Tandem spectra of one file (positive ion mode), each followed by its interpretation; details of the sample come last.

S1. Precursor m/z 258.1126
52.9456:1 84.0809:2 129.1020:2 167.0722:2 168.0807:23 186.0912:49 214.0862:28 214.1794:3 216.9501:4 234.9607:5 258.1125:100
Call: Ion C15H16NO3+, likely [M+H]+ of C15H15NO3; structure open. Likely class: Pyridines and derivatives. Eluted at 83 s.
Peaks:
258.1125 = precursor
214.0862 = C13H12NO2+ (C2H4O lost)
186.0912 = C12H12NO+ (C3H4O2 lost)
168.0807 = C12H10N+ (C3H6O3 lost)
Structure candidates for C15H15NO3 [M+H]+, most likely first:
O=C(OCCO)c1ccc(Cc2ccccc2)cn1 (in silico), p=13%
something else, p=87%

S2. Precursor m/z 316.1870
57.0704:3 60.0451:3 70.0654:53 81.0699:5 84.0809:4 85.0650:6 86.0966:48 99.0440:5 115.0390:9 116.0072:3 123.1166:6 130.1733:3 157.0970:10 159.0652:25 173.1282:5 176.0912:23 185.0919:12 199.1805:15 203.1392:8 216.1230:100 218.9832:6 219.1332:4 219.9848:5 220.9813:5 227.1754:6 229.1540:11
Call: Ion C14H26N3O5+, likely [M+H]+ of C14H25N3O5; structure open. Eluted at 84 s.
Peaks:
229.1540 = C11H21N2O3+ (C3H5NO2 lost)
227.1754 = C12H23N2O2+ (C2H3NO3 lost)
216.1230 = C10H18NO4+
203.1392 = C9H19N2O3+
199.1805 = C11H23N2O+
185.0919 = C8H13N2O3+
176.0912 = C7H14NO4+
173.1282 = C8H17N2O2+
159.0652 = C7H11O4+
157.0970 = C7H13N2O2+
123.1166 = C9H15+
115.0390 = C5H7O3+
99.0440 = C5H7O2+
86.0966 = C5H12N+
85.0650 = C5H9O+
81.0699 = C6H9+
70.0654 = C4H8N+
Structure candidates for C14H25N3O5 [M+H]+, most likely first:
Ser-Pro-Ile, CCC(C)C(NC(=O)C1CCCN1C(=O)C(N)CO)C(=O)O, p=7%
Ser-Pro-Leu, CC(C)CC(NC(=O)C1CCCN1C(=O)C(N)CO)C(=O)O, p=5%
something else, p=88%

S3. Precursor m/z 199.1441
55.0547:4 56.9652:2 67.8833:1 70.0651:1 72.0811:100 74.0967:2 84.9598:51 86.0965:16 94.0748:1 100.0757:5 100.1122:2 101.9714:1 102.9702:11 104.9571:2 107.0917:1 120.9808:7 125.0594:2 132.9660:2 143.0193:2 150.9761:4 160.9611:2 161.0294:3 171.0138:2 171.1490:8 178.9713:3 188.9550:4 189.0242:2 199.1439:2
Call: Composition C10H19N2O2+; not identified further. Eluted at 105 s.
Peaks:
199.1439 = precursor
171.1490 = C9H19N2O+ (CO lost)
100.0757 = C5H10NO+ (C5H9NO lost)
86.0965 = C5H12N+
72.0811 = C4H10N+
Structure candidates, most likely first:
3,6-Diisopropylpiperazine-2,5-dione, CC(C)C1NC(=O)C(C(C)C)NC1=O as [M+H]+, p=21%
Valylvaline, CC(C)C(N)C(=O)NC(C(=O)O)C(C)C as [M+H-H2O]+, p=6%
3-propan-2-yl-6-propylpiperazine-2,5-dione, CCCC1NC(=O)C(C(C)C)NC1=O as [M+H]+, p=4%
something else, p=69%

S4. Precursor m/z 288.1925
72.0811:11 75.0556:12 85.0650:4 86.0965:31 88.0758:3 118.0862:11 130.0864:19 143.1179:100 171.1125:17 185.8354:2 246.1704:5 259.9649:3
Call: Ion C13H26N3O4+, likely [M+H]+ of C13H25N3O4; structure open. Eluted at 107 s.
Peaks:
246.1704 = C12H24NO4+ (CH2N2 lost)
171.1125 = C8H15N2O2+
143.1179 = C7H15N2O+
130.0864 = C6H12NO2+
118.0862 = C5H12NO2+
86.0965 = C5H12N+
75.0556 = C2H7N2O+
72.0811 = C4H10N+
Structure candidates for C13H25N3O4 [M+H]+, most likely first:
Gly-Ile-Val, CCC(C)C(NC(=O)CN)C(=O)NC(C(=O)O)C(C)C, p=21%
Gly-Leu-Val, CC(C)CC(NC(=O)CN)C(=O)NC(C(=O)O)C(C)C, p=10%
something else, p=69%

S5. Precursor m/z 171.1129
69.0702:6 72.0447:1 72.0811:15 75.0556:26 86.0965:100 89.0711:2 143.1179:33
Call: Composition C8H15N2O2+; not identified further. Likely class: Carboxylic acids and derivatives. Eluted at 111 s.
Peaks:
143.1179 = C7H15N2O+ (CO lost)
86.0965 = C5H12N+ (C3H3NO2 lost)
75.0556 = C2H7N2O+ (C6H8O lost)
72.0811 = C4H10N+ (C4H5NO2 lost)
69.0702 = C5H9+

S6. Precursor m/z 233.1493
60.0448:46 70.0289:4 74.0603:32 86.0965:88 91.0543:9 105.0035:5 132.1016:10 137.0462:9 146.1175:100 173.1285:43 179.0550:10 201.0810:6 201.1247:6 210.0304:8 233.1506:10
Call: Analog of Ser-Ile (CCC(C)C(NC(=O)C(N)CO)C(=O)O); mass difference +14.0157, +CH2. Ion C10H21N2O4+, neutral C10H20N2O4. The scaffold is a hypothesis. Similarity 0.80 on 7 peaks. Eluted at 112 s.
Peaks:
233.1506 = precursor
173.1285 = C8H17N2O2+ (C2H4O2 lost)
146.1175 = C7H16NO2+ (C3H5NO2 lost)
132.1016 = C6H14NO2+
86.0965 = C5H12N+
74.0603 = C3H8NO+
60.0448 = C2H6NO+

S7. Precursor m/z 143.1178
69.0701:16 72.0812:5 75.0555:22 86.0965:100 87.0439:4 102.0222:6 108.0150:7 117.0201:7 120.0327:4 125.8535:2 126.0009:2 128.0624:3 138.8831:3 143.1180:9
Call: Composition C7H15N2O+; not identified further. Possibly formed in the source. Eluted at 112 s.
Peaks:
143.1180 = precursor
86.0965 = C5H12N+ (C2H3NO lost)
75.0555 = C2H7N2O+ (C5H8 lost)
72.0812 = C4H10N+ (C3H5NO lost)
69.0701 = C5H9+ (C2H6N2O lost)

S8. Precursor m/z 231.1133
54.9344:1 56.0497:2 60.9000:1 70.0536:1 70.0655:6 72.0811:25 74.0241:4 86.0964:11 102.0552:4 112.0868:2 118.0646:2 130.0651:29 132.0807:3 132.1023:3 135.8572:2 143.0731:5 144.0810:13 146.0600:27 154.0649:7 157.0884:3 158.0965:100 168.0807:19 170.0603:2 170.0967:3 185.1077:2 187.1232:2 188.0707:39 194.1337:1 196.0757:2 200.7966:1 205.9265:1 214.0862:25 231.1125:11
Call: Putatively Tetrahydroharman-3-carboxylic acid (C13H14N2O2, [M+H]+): CC1NC(C(=O)O)Cc2c1[nH]c1ccccc21. Belongs to Alkaloids and derivatives / Harmala alkaloids. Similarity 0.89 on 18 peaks. Eluted at 114 s.
Peaks:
231.1125 = precursor
214.0862 = C13H12NO2+ (NH3 lost)
196.0757 = C13H10NO+ (H2O + NH3 lost)
188.0707 = C11H10NO2+ (C2H5N lost)
187.1232 = C12H15N2+ (CO2 lost)
185.1077 = C12H13N2+ (CH2O2 lost)
170.0967 = C12H12N+ (CH3NO2 lost)
170.0603 = C11H8NO+ (C2H7NO lost)
168.0807 = C12H10N+ (CH5NO2 lost)
158.0965 = C11H12N+ (C2H3NO2 lost)
154.0649 = C11H8N+ (C2H7NO2 lost)
146.0600 = C9H8NO+ (C4H7NO lost)
144.0810 = C10H10N+ (C3H5NO2 lost)
132.0807 = C9H10N+ (C4H5NO2 lost)
130.0651 = C9H8N+ indolylmethyl (quinolinium)
118.0646 = C8H8N+
102.0552 = C4H8NO2+
74.0241 = C2H4NO2+
56.0497 = C3H6N+

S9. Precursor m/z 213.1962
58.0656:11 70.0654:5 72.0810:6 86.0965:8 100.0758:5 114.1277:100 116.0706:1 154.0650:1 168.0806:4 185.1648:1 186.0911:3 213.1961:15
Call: Composition C12H25N2O+; not identified further. Eluted at 118 s.
Peaks:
213.1961 = precursor
114.1277 = C7H16N+ (C5H9NO lost)
100.0758 = C5H10NO+
86.0965 = C5H12N+
72.0810 = C4H10N+
70.0654 = C4H8N+
58.0656 = C3H8N+

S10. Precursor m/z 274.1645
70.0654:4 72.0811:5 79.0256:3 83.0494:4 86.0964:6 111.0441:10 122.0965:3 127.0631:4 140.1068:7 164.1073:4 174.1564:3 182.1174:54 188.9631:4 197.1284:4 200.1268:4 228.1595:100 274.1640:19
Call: Ion C13H24NO5+, likely [M+H]+ of C13H23NO5; structure open. Eluted at 120 s.
Peaks:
274.1640 = precursor
228.1595 = C12H22NO3+ (CH2O2 lost)
182.1174 = C10H16NO2+ (C3H8O3 lost)
164.1073 = C10H14NO+
140.1068 = C8H14NO+
111.0441 = C6H7O2+
86.0964 = C5H12N+
83.0494 = C5H7O+
72.0811 = C4H10N+
70.0654 = C4H8N+

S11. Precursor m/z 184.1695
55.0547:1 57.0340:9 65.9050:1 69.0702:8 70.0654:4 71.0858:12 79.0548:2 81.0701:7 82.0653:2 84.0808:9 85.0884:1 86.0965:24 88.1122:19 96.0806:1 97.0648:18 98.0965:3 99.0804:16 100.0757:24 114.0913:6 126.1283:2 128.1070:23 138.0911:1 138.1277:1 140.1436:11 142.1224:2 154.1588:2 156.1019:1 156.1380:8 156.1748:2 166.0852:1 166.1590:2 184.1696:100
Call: Composition C11H22NO+; not identified further. Eluted at 120 s.
Peaks:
184.1696 = precursor
166.1590 = C11H20N+ (H2O lost)
156.1748 = C10H22N+ (CO lost)
156.1380 = C9H18NO+ (C2H4 lost)
154.1588 = C10H20N+ (CH2O lost)
142.1224 = C8H16NO+ (C3H6 lost)
140.1436 = C9H18N+ (C2H4O lost)
138.1277 = C9H16N+ (C2H6O lost)
128.1070 = C7H14NO+ (C4H8 lost)
126.1283 = C8H16N+ (C3H6O lost)
114.0913 = C6H12NO+ (C5H10 lost)
100.0757 = C5H10NO+ (C6H12 lost)
99.0804 = C6H11O+ (C5H11N lost)
98.0965 = C6H12N+ (C5H10O lost)
97.0648 = C6H9O+ (C5H13N lost)
96.0806 = C6H10N+ (C5H12O lost)
88.1122 = C5H14N+ (C6H8O lost)
86.0965 = C5H12N+ (C6H10O lost)
84.0808 = C5H10N+
82.0653 = C5H8N+
81.0701 = C6H9+
79.0548 = C6H7+
71.0858 = C5H11+
70.0654 = C4H8N+
69.0702 = C5H9+
57.0340 = C3H5O+
55.0547 = C4H7+

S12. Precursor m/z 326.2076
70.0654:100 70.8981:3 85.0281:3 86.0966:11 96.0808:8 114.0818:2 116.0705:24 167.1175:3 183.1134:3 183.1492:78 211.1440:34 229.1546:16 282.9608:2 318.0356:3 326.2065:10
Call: Ion C16H28N3O4+, likely [M+H]+ of C16H27N3O4; structure open. Likely class: Carboxylic acids and derivatives. Eluted at 120 s.
Peaks:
326.2065 = precursor
229.1546 = C11H21N2O3+ (C5H7NO lost)
211.1440 = C11H19N2O2+
183.1492 = C10H19N2O+
116.0705 = C5H10NO2+
96.0808 = C6H10N+
86.0966 = C5H12N+
70.0654 = C4H8N+
Structure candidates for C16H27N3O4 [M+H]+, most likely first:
Pro-Leu-Pro, CC(C)CC(NC(=O)C1CCCN1)C(=O)N1CCCC1C(=O)O, p=21%
Pro-Ile-Pro, CCC(C)C(NC(=O)C1CCCN1)C(=O)N1CCCC1C(=O)O, p=18%
something else, p=61%

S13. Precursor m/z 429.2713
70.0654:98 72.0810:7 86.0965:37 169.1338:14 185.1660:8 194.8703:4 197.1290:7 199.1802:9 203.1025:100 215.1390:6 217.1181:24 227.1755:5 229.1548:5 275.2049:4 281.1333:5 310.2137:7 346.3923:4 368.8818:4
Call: Ion C20H37N4O6+, likely [M+H]+ of C20H36N4O6; structure open. Likely class: Polypeptides. Eluted at 122 s.
Peaks:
229.1548 = C11H21N2O3+
227.1755 = C12H23N2O2+
217.1181 = C9H17N2O4+
215.1390 = C10H19N2O3+
203.1025 = C8H15N2O4+
199.1802 = C11H23N2O+
197.1290 = C10H17N2O2+
169.1338 = C9H17N2O+
86.0965 = C5H12N+
72.0810 = C4H10N+
70.0654 = C4H8N+

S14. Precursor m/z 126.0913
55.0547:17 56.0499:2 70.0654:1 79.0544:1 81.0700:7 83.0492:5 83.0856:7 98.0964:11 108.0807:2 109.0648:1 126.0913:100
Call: Composition C7H12NO+; not identified further. Eluted at 124 s.
Peaks:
126.0913 = precursor
109.0648 = C7H9O+ (NH3 lost)
108.0807 = C7H10N+ (H2O lost)
98.0964 = C6H12N+ (CO lost)
83.0856 = C6H11+ (HNCO lost)
83.0492 = C5H7O+ (C2H5N lost)
81.0700 = C6H9+ (CH3NO lost)
79.0544 = C6H7+ (CH5NO lost)
70.0654 = C4H8N+ (C3H4O lost)
56.0499 = C3H6N+ (C4H6O lost)
55.0547 = C4H7+ (C3H5NO lost)

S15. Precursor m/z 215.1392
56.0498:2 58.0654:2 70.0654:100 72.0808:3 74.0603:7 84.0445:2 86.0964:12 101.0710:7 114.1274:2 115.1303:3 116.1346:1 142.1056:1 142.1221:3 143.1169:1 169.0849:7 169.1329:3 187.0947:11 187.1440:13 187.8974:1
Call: Level 3: C10H18N2O3 | [M+H]+ | H-Pro-Val-OH or isomer | C(=O)(NC(C(=O)O)C(C)C)C1CCCN1. Compound class: Organic acids and derivatives > Carboxylic acids and derivatives. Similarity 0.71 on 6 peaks. Eluted at 124 s.
Peaks:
187.1440 = C9H19N2O2+ (CO lost)
169.1329 = C9H17N2O+ (CH2O2 lost)
143.1169 = C7H15N2O+ (C3H4O2 lost)
86.0964 = C5H12N+
84.0445 = C4H6NO+
74.0603 = C3H8NO+
72.0808 = C4H10N+
70.0654 = C4H8N+

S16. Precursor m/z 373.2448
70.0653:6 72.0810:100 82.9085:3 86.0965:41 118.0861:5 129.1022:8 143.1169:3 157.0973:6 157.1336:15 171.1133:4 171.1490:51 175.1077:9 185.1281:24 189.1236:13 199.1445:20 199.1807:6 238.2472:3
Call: Ion C17H33N4O5+, likely [M+H]+ of C17H32N4O5; structure open. Likely class: Polypeptides. Eluted at 124 s.
Peaks:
199.1807 = C11H23N2O+
199.1445 = C10H19N2O2+
189.1236 = C8H17N2O3+
185.1281 = C9H17N2O2+
175.1077 = C7H15N2O3+
171.1490 = C9H19N2O+
171.1133 = C8H15N2O2+
157.1336 = C8H17N2O+
157.0973 = C7H13N2O2+
129.1022 = C6H13N2O+
118.0861 = C5H12NO2+
86.0965 = C5H12N+
72.0810 = C4H10N+
70.0653 = C4H8N+

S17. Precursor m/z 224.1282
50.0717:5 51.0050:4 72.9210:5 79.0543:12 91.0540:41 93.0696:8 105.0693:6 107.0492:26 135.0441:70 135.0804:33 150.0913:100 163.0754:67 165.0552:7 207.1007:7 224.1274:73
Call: Composition C12H18NO3+; not identified further. Eluted at 125 s.
Peaks:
224.1274 = precursor
207.1007 = C12H15O3+ (NH3 lost)
165.0552 = C9H9O3+ (C3H9N lost)
163.0754 = C10H11O2+ (C2H7NO lost)
150.0913 = C9H12NO+ (C3H6O2 lost)
135.0804 = C9H11O+ (C3H7NO2 lost)
135.0441 = C8H7O2+ (C4H11NO lost)
107.0492 = C7H7O+
105.0693 = C8H9+
93.0696 = C7H9+
91.0540 = C7H7+
79.0543 = C6H7+

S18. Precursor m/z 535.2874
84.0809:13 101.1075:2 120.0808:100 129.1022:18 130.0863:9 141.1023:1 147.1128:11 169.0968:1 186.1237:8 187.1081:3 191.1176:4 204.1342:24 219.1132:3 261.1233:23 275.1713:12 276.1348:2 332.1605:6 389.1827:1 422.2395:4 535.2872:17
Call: Ion C25H39N6O7+, likely [M+H]+ of C25H38N6O7; structure open. Eluted at 125 s.
Peaks:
535.2872 = precursor
332.1605 = C17H22N3O4+
275.1713 = C11H23N4O4+
261.1233 = C14H17N2O3+
204.1342 = C8H18N3O3+
186.1237 = C8H16N3O2+
147.1128 = C6H15N2O2+
130.0863 = C6H12NO2+
129.1022 = C6H13N2O+
120.0808 = C8H10N+
84.0809 = C5H10N+
Structure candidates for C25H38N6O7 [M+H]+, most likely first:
CC(=O)NC(C)C(=O)NC(Cc1ccccc1)C(=O)NC(C)C(=O)NCC(=O)NC(CCCCN)C(=O)O (in silico), p=20%
something else, p=80%

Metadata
Source given for the study: environmental samples
MS platform: Q Exactive
Run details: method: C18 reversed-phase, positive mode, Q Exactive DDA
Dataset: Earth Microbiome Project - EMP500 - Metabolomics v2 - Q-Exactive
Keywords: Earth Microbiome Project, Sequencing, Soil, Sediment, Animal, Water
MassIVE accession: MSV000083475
